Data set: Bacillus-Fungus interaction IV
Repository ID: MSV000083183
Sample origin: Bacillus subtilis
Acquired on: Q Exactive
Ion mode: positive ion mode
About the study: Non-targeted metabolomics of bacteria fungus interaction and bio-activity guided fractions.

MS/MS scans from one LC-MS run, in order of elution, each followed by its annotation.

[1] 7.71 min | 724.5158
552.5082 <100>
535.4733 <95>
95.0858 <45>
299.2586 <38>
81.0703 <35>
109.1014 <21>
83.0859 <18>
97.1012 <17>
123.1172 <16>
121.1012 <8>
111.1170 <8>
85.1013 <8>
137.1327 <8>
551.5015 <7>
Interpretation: PG 31:1, C37H71O10P, [M+NH4]+; phosphatidylglycerol (or its isomer BMP) by its class-specific fragments.

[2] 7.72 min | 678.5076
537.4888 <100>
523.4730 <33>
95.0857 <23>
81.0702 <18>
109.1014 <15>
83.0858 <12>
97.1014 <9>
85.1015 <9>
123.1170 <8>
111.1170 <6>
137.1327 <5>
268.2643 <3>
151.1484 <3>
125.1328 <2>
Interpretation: phosphatidylethanolamine; PE 31:0; C36H72NO8P; [M+H]+.

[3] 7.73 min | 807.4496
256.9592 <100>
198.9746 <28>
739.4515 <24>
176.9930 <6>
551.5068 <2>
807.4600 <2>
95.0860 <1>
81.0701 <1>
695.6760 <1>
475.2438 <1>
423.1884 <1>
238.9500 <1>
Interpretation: No confident match or formula.

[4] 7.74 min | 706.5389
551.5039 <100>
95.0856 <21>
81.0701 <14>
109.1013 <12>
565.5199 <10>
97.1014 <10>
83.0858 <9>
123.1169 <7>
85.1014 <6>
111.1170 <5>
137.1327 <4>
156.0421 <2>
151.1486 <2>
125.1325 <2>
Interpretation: The ion is C38H77NO8P+. Likely class: Glycerophospholipids.

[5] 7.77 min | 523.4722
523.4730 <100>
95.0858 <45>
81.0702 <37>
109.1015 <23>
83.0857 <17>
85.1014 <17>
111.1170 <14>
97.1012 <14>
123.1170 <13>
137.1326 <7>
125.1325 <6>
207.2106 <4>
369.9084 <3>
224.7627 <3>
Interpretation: Ion formula probably C33H63O4+.

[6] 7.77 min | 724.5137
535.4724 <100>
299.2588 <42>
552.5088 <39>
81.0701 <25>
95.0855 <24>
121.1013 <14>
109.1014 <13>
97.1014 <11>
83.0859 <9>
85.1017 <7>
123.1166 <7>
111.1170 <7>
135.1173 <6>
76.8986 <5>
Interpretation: Level 3: PG 31:1 | C37H71O10P | [M+NH4]+.

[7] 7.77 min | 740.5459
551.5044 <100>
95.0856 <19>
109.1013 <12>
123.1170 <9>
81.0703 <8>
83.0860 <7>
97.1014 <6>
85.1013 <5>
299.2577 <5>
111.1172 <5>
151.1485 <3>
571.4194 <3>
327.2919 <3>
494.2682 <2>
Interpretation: Lipid: PG 32:0 (C38H75O10P, [M+NH4]+). Only the total of carbons and double bonds is known.

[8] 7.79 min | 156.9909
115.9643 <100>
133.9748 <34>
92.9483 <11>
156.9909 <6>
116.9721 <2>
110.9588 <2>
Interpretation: Unknown.

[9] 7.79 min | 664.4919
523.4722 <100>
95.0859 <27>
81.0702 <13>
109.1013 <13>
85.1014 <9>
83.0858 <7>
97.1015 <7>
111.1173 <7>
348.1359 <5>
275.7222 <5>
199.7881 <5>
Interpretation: phosphatidylethanolamine; PE 30:0; C35H70NO8P; [M+H]+.

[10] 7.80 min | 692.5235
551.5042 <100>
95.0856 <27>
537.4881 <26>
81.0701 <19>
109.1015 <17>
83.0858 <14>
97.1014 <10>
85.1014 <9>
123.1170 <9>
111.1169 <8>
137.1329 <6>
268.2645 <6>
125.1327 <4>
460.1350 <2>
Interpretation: [M+H]+ of PE 32:0, C37H74NO8P (rule-based lipid annotation).
